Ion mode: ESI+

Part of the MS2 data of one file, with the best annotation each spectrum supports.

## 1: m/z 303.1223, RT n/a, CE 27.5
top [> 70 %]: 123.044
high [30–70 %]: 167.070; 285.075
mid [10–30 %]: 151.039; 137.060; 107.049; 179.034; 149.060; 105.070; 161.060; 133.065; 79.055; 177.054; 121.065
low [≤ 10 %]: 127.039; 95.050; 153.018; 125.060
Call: C17H19O5+; most likely C17H18O5 as [M+H]+. No structure assigned. Confidence 0.90.
Candidates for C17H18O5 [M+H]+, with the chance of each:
  COc1ccc(C2COc3cc(O)ccc3C2)c(OC)c1O (0.15)
  3-(2-Hydroxy-3,4-dimethoxyphenyl)-7-chromanol, COc1ccc(C2COc3cc(O)ccc3C2)c(O)c1OC (0.06)
  Sphaerosin, COc1c(O)ccc(C2COc3cc(O)ccc3C2)c1OC (0.04)
  other (0.75)
Peak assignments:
  179.034: C9H7O4+ loss of C8H12O
  177.054: C10H9O3+ loss of C7H10O2
  167.070: C9H11O3+ loss of C8H8O2
  161.060: C10H9O2+ loss of C7H10O3
  153.018: C7H5O4+ loss of C10H14O
  151.039: C8H7O3+ loss of C9H12O2
  149.060: C9H9O2+ loss of C8H10O3
  137.060: C8H9O2+ loss of C9H10O3
  133.065: C9H9O+ loss of C8H10O4
  127.039: C6H7O3+ loss of C11H12O2
  125.060: C7H9O2+ loss of C10H10O3
  123.044: C7H7O2+ loss of C10H12O3
  121.065: C8H9O+ loss of C9H10O4
  107.049: C7H7O+ loss of C10H12O4
  105.070: C8H9+ loss of C9H10O5
  95.050: C6H7O+
  79.055: C6H7+

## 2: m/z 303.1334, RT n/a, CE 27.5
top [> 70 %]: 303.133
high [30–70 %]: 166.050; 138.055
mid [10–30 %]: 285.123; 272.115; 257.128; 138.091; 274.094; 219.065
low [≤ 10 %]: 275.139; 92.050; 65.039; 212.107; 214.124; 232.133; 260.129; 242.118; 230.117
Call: C16H19N2O4+; most likely C16H18N2O4 as [M+H]+. No structure assigned. Confidence 0.83.
Peak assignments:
  303.133: C16H19N2O4+ precursor
  285.123: C16H17N2O3+ loss of H2O
  275.139: C15H19N2O3+ loss of CO
  274.094: C14H14N2O4+•
  272.115: C15H16N2O3+•
  260.129: C15H18NO3+ loss of HNCO
  257.128: C15H17N2O2+ loss of CH2O2
  242.118: C15H16NO2+ loss of CH3NO2
  232.133: C14H18NO2+ loss of C2HNO2
  230.117: C14H16NO2+ loss of C2H3NO2
  219.065: C12H11O4+ loss of C4H8N2
  212.107: C14H14NO+ loss of C2H5NO3
  166.050: C8H8NO3+ loss of C8H11NO
  138.091: C8H12NO+ loss of C8H7NO3
  138.055: C7H8NO2+ loss of C9H11NO2
  92.050: C6H6N+
  65.039: C5H5+

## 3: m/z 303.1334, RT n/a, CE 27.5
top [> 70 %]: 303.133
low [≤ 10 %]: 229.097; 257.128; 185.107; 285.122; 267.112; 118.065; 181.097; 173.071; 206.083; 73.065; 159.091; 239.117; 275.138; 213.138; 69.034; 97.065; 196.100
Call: C16H19N2O4+; most likely C16H18N2O4 as [M+H]+. No structure assigned. Confidence 0.84.
Peak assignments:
  303.133: C16H19N2O4+ precursor
  285.122: C16H17N2O3+ loss of H2O
  267.112: C16H15N2O2+ loss of 2 H2O
  257.128: C15H17N2O2+ loss of CH2O2
  239.117: C15H15N2O+ loss of CH2O2 + H2O
  229.097: C13H13N2O2+ loss of C3H6O2
  213.138: C14H17N2+ loss of C2H2O4
  206.083: C14H10N2+•
  196.100: C13H12N2+•
  185.107: C12H13N2+ loss of C4H6O4
  181.097: C9H13N2O2+ loss of C7H6O2
  173.071: C10H9N2O+ loss of C6H10O3
  159.091: C10H11N2+ loss of C6H8O4
  118.065: C8H8N+ loss of C8H11NO4
  97.065: C6H9O+
  73.065: C4H9O+
  69.034: C4H5O+

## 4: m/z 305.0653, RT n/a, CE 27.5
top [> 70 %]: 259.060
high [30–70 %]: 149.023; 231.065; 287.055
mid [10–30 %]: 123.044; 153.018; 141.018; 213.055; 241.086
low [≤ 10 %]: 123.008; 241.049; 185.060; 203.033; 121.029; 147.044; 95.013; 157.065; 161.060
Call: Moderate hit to Taxifolin, O=C1c2c(O)cc(O)cc2OC(c2ccc(O)c(O)c2)C1O; C15H12O7 as [M+H]+. The formula is firmer than the structure. The isomer 2-(3,4-dihydroxyphenyl)-3,5,7-trihydroxy-2,3-dihydrochromen-4-one (O=C1C(O)c2c(O)cc(O)cc2OC1c1ccc(O)c(O)c1) fits about as well. Compound class: Phenylpropanoids and polyketides / Flavonoids.
Peak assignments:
  287.055: C15H11O6+ loss of H2O
  259.060: C14H11O5+ loss of CH2O2
  241.049: C14H9O4+ loss of CH2O2 + H2O
  231.065: C13H11O4+ loss of C2H2O3
  213.055: C13H9O3+ loss of C2H4O4
  203.033: C11H7O4+ loss of C4H6O3
  185.060: C12H9O2+ loss of C3H4O5
  161.060: C10H9O2+ loss of C5H4O5
  157.065: C11H9O+ loss of C4H4O6
  153.018: C7H5O4+ loss of C8H8O3
  149.023: C8H5O3+ loss of C7H8O4
  147.044: C9H7O2+ loss of C6H6O5
  123.044: C7H7O2+ loss of C8H6O5
  121.029: C7H5O2+ loss of C8H8O5

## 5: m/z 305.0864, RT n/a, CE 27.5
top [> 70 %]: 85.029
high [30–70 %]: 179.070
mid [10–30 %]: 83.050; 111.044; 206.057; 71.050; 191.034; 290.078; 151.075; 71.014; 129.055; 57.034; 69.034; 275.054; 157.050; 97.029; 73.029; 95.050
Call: Composition C12H17O9+; not identified further. Confidence 0.99.
Peak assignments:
  206.057: C11H10O4+•
  191.034: C10H7O4+ loss of C2H10O5
  179.070: C10H11O3+ loss of C2H6O6
  157.050: C7H9O4+ loss of C5H8O5
  151.075: C9H11O2+ loss of C3H6O7
  129.055: C6H9O3+ loss of C6H8O6
  111.044: C6H7O2+ loss of C6H10O7
  97.029: C5H5O2+
  95.050: C6H7O+
  85.029: C4H5O2+
  83.050: C5H7O+
  73.029: C3H5O2+
  71.050: C4H7O+
  71.014: C3H3O2+
  69.034: C4H5O+
  57.034: C3H5O+

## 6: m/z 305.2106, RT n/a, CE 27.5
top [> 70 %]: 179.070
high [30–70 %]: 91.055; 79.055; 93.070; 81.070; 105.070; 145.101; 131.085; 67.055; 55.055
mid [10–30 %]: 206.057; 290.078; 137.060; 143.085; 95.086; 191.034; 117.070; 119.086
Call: Composition C19H29O3+; not identified further. Confidence 1.00.
Peak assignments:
  179.070: C10H11O3+ loss of C9H18
  145.101: C11H13+ loss of C8H16O3
  143.085: C11H11+ loss of C8H18O3
  137.060: C8H9O2+ loss of C11H20O
  131.085: C10H11+ loss of C9H18O3
  119.086: C9H11+ loss of C10H18O3
  117.070: C9H9+ loss of C10H20O3
  105.070: C8H9+
  95.086: C7H11+
  93.070: C7H9+
  91.055: C7H7+
  81.070: C6H9+
  79.055: C6H7+
  67.055: C5H7+
  55.055: C4H7+

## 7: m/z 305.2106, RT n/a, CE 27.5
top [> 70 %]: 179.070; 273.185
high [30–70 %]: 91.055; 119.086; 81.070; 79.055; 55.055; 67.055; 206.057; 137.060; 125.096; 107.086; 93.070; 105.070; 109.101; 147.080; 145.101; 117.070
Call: Composition C19H29O3+; not identified further. Confidence 1.00.
Peak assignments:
  273.185: C18H25O2+ loss of CH4O
  179.070: C10H11O3+ loss of C9H18
  147.080: C10H11O+ loss of C9H18O2
  145.101: C11H13+ loss of C8H16O3
  137.060: C8H9O2+ loss of C11H20O
  125.096: C8H13O+ loss of C11H16O2
  119.086: C9H11+ loss of C10H18O3
  117.070: C9H9+ loss of C10H20O3
  109.101: C8H13+ loss of C11H16O3
  107.086: C8H11+ loss of C11H18O3
  105.070: C8H9+
  93.070: C7H9+
  91.055: C7H7+
  81.070: C6H9+
  79.055: C6H7+
  67.055: C5H7+
  55.055: C4H7+

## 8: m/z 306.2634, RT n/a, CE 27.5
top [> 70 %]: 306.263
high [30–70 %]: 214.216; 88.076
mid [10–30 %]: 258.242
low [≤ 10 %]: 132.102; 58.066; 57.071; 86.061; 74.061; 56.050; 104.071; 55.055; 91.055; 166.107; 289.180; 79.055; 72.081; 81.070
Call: Ion formula probably C16H36NO4+. Confidence 0.89.
Peak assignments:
  306.263: C16H36NO4+ precursor
  258.242: C15H32NO2+ loss of CH4O2
  214.216: C13H28NO+ loss of C3H8O3
  166.107: C6H16NO4+ loss of C10H20
  132.102: C6H14NO2+ loss of C10H22O2
  104.071: C4H10NO2+
  91.055: C7H7+
  88.076: C4H10NO+
  86.061: C4H8NO+
  81.070: C6H9+
  79.055: C6H7+
  74.061: C3H8NO+
  72.081: C4H10N+
  58.066: C3H8N+
  57.071: C4H9+
  56.050: C3H6N+
  55.055: C4H7+

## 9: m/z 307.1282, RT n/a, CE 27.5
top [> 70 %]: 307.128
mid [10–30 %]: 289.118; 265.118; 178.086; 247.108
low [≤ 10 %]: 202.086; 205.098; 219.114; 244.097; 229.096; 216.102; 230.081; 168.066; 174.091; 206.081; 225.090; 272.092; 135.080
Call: Composition C15H19N2O5+; not identified further. Confidence 0.98.
Peak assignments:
  307.128: C15H19N2O5+ precursor
  289.118: C15H17N2O4+ loss of H2O
  272.092: C15H14NO4+ loss of H2O + NH3
  265.118: C13H17N2O4+ loss of C2H2O
  247.108: C13H15N2O3+ loss of C2H4O2
  244.097: C14H14NO3+ loss of CH5NO2
  230.081: C13H12NO3+ loss of C2H7NO2
  229.096: C13H13N2O2+ loss of C2H6O3
  216.102: C13H14NO2+ loss of C2H5NO3
  206.081: C11H12NO3+ loss of C4H7NO2
  205.098: C11H13N2O2+ loss of C4H6O3
  202.086: C12H12NO2+ loss of C3H7NO3
  178.086: C10H12NO2+ loss of C5H7NO3
  174.091: C11H12NO+ loss of C4H7NO4
  168.066: C8H10NO3+ loss of C7H9NO2
  135.080: C9H11O+ loss of C6H8N2O4

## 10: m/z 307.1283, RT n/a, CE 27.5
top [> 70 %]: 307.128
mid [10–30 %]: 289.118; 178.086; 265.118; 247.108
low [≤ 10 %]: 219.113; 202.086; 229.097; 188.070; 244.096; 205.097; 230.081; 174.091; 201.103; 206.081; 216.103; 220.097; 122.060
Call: Composition C15H19N2O5+; not identified further. Confidence 0.98.
Peak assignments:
  307.128: C15H19N2O5+ precursor
  289.118: C15H17N2O4+ loss of H2O
  265.118: C13H17N2O4+ loss of C2H2O
  247.108: C13H15N2O3+ loss of C2H4O2
  244.096: C14H14NO3+ loss of CH5NO2
  230.081: C13H12NO3+ loss of C2H7NO2
  229.097: C13H13N2O2+ loss of C2H6O3
  220.097: C12H14NO3+ loss of C3H5NO2
  219.113: C12H15N2O2+ loss of C3H4O3
  206.081: C11H12NO3+ loss of C4H7NO2
  205.097: C11H13N2O2+ loss of C4H6O3
  202.086: C12H12NO2+ loss of C3H7NO3
  201.103: C12H13N2O+ loss of C3H6O4
  188.070: C11H10NO2+ loss of C4H9NO3
  178.086: C10H12NO2+ loss of C5H7NO3
  174.091: C11H12NO+ loss of C4H7NO4
  122.060: C7H8NO+ loss of C8H11NO4

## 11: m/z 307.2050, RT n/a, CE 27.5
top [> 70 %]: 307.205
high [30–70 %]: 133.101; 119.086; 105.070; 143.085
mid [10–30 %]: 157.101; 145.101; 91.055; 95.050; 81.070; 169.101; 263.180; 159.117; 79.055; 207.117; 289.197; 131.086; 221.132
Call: Ion formula probably C22H27O+. Confidence 0.81.
Peak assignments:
  307.205: C22H27O+ precursor
  263.180: C20H23+ loss of C2H4O
  221.132: C17H17+ loss of C5H10O
  207.117: C16H15+ loss of C6H12O
  169.101: C13H13+ loss of C9H14O
  159.117: C12H15+ loss of C10H12O
  157.101: C12H13+ loss of C10H14O
  145.101: C11H13+ loss of C11H14O
  143.085: C11H11+ loss of C11H16O
  133.101: C10H13+ loss of C12H14O
  131.086: C10H11+ loss of C12H16O
  119.086: C9H11+ loss of C13H16O
  105.070: C8H9+
  95.050: C6H7O+
  91.055: C7H7+
  81.070: C6H9+
  79.055: C6H7+

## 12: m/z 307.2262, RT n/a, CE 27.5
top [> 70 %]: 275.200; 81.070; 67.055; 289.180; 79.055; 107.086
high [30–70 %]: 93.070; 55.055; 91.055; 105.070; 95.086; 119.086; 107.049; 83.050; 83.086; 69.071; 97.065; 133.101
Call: Composition C19H31O3+; not identified further. Confidence 1.00.
Candidates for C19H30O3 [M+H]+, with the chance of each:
  CCC=CCC1C(=O)C=CC1CCCCCCCC(=O)OC (0.10)
  other (0.90)
Peak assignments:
  275.200: C18H27O2+ loss of CH4O
  133.101: C10H13+ loss of C9H18O3
  119.086: C9H11+ loss of C10H20O3
  107.086: C8H11+
  107.049: C7H7O+
  105.070: C8H9+
  97.065: C6H9O+
  95.086: C7H11+
  93.070: C7H9+
  91.055: C7H7+
  83.086: C6H11+
  83.050: C5H7O+
  81.070: C6H9+
  79.055: C6H7+
  69.071: C5H9+
  67.055: C5H7+
  55.055: C4H7+

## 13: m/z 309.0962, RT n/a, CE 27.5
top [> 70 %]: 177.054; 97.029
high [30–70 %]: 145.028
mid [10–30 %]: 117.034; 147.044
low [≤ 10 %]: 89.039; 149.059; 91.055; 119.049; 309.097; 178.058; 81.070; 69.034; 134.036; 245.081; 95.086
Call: Composition C15H17O7+; not identified further. Class: Cinnamic acids and derivatives. Confidence 0.99.
Peak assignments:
  309.097: C15H17O7+ precursor
  177.054: C10H9O3+ loss of C5H8O4
  149.059: C9H9O2+ loss of C6H8O5
  147.044: C9H7O2+ loss of C6H10O5
  145.028: C9H5O2+ loss of C6H12O5
  117.034: C8H5O+ loss of C7H12O6
  97.029: C5H5O2+
  91.055: C7H7+
  89.039: C7H5+

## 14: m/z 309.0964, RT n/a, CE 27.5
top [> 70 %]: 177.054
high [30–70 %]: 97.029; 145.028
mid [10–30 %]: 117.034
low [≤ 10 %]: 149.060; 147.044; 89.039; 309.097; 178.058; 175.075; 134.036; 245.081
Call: Composition C15H17O7+; not identified further. Class: Cinnamic acids and derivatives. Confidence 0.99.
Peak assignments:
  309.097: C15H17O7+ precursor
  177.054: C10H9O3+ loss of C5H8O4
  149.060: C9H9O2+ loss of C6H8O5
  147.044: C9H7O2+ loss of C6H10O5
  145.028: C9H5O2+ loss of C6H12O5
  117.034: C8H5O+ loss of C7H12O6
  97.029: C5H5O2+
  89.039: C7H5+

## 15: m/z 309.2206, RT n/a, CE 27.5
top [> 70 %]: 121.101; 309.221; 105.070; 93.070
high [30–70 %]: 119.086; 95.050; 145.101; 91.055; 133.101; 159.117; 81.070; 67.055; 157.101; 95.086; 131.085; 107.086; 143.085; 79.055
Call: Composition C22H29O+; not identified further. Confidence 0.97.
Peak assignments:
  309.221: C22H29O+ precursor
  159.117: C12H15+ loss of C10H14O
  157.101: C12H13+ loss of C10H16O
  145.101: C11H13+ loss of C11H16O
  143.085: C11H11+ loss of C11H18O
  133.101: C10H13+ loss of C12H16O
  131.085: C10H11+ loss of C12H18O
  121.101: C9H13+ loss of C13H16O
  119.086: C9H11+ loss of C13H18O
  107.086: C8H11+
  105.070: C8H9+
  95.086: C7H11+
  95.050: C6H7O+
  93.070: C7H9+
  91.055: C7H7+
  81.070: C6H9+
  79.055: C6H7+
  67.055: C5H7+

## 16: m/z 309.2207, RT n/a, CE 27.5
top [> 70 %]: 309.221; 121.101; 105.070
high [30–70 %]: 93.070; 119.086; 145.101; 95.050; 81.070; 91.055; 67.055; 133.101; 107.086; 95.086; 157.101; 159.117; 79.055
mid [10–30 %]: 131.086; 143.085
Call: Composition C22H29O+; not identified further. Confidence 0.97.
Peak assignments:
  309.221: C22H29O+ precursor
  159.117: C12H15+ loss of C10H14O
  157.101: C12H13+ loss of C10H16O
  145.101: C11H13+ loss of C11H16O
  143.085: C11H11+ loss of C11H18O
  133.101: C10H13+ loss of C12H16O
  131.086: C10H11+ loss of C12H18O
  121.101: C9H13+ loss of C13H16O
  119.086: C9H11+ loss of C13H18O
  107.086: C8H11+
  105.070: C8H9+
  95.086: C7H11+
  95.050: C6H7O+
  93.070: C7H9+
  91.055: C7H7+
  81.070: C6H9+
  79.055: C6H7+
  67.055: C5H7+

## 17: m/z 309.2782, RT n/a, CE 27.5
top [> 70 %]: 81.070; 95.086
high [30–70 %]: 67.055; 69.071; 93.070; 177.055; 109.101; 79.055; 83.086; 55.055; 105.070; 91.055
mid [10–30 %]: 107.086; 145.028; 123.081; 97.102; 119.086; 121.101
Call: Composition C20H37O2+; not identified further. Class: Fatty Acyls. Confidence 1.00.
Peak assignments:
  123.081: C8H11O+ loss of C12H26O
  121.101: C9H13+ loss of C11H24O2
  119.086: C9H11+ loss of C11H26O2
  109.101: C8H13+
  107.086: C8H11+
  105.070: C8H9+
  97.102: C7H13+
  95.086: C7H11+
  93.070: C7H9+
  91.055: C7H7+
  83.086: C6H11+
  81.070: C6H9+
  79.055: C6H7+
  69.071: C5H9+
  67.055: C5H7+
  55.055: C4H7+

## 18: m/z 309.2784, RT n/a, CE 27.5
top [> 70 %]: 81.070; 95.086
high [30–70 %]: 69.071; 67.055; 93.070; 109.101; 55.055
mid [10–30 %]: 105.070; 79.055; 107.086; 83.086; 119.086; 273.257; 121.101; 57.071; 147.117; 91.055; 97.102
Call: Composition C20H37O2+; not identified further. Class: Fatty Acyls. Confidence 1.00.
Peak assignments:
  273.257: C20H33+ loss of 2 H2O
  147.117: C11H15+ loss of C9H22O2
  121.101: C9H13+ loss of C11H24O2
  119.086: C9H11+ loss of C11H26O2
  109.101: C8H13+
  107.086: C8H11+
  105.070: C8H9+
  97.102: C7H13+
  95.086: C7H11+
  93.070: C7H9+
  91.055: C7H7+
  83.086: C6H11+
  81.070: C6H9+
  79.055: C6H7+
  69.071: C5H9+
  67.055: C5H7+
  57.071: C4H9+
  55.055: C4H7+

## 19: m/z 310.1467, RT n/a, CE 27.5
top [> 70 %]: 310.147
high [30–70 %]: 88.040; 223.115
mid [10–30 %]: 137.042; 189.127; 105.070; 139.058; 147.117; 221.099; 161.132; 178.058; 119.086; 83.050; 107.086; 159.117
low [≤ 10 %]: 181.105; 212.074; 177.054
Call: Composition C16H24NO3S+; not identified further. Confidence 0.97.
Peak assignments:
  310.147: C16H24NO3S+ precursor
  223.115: C13H19OS+ loss of C3H5NO2
  221.099: C13H17OS+ loss of C3H7NO2
  212.074: C10H14NO2S+ loss of C6H10O
  189.127: C13H17O+ loss of C3H7NO2S
  181.105: C11H17S+ loss of C5H7NO3
  177.054: C10H9O3+ loss of C6H15NS
  161.132: C12H17+ loss of C4H7NO3S
  159.117: C12H15+ loss of C4H9NO3S
  147.117: C11H15+ loss of C5H9NO3S
  139.058: C8H11S+ loss of C8H13NO3
  137.042: C8H9S+ loss of C8H15NO3
  119.086: C9H11+ loss of C7H13NO3S
  107.086: C8H11+
  105.070: C8H9+
  88.040: C3H6NO2+
  83.050: C5H7O+

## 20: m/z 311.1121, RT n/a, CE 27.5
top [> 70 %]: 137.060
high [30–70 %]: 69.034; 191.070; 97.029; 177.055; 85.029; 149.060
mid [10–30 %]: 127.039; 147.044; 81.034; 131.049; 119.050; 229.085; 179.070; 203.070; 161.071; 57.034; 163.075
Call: Composition C15H19O7+; not identified further. Confidence 0.98.
Peak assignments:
  229.085: C14H13O3+ loss of CH6O4
  203.070: C12H11O3+ loss of C3H8O4
  191.070: C11H11O3+ loss of C4H8O4
  179.070: C10H11O3+ loss of C5H8O4
  177.055: C10H9O3+ loss of C5H10O4
  163.075: C10H11O2+ loss of C5H8O5
  149.060: C9H9O2+ loss of C6H10O5
  147.044: C9H7O2+ loss of C6H12O5
  137.060: C8H9O2+ loss of C7H10O5
  131.049: C9H7O+ loss of C6H12O6
  127.039: C6H7O3+ loss of C9H12O4
  119.050: C8H7O+ loss of C7H12O6
  97.029: C5H5O2+
  85.029: C4H5O2+
  81.034: C5H5O+
  69.034: C4H5O+
  57.034: C3H5O+
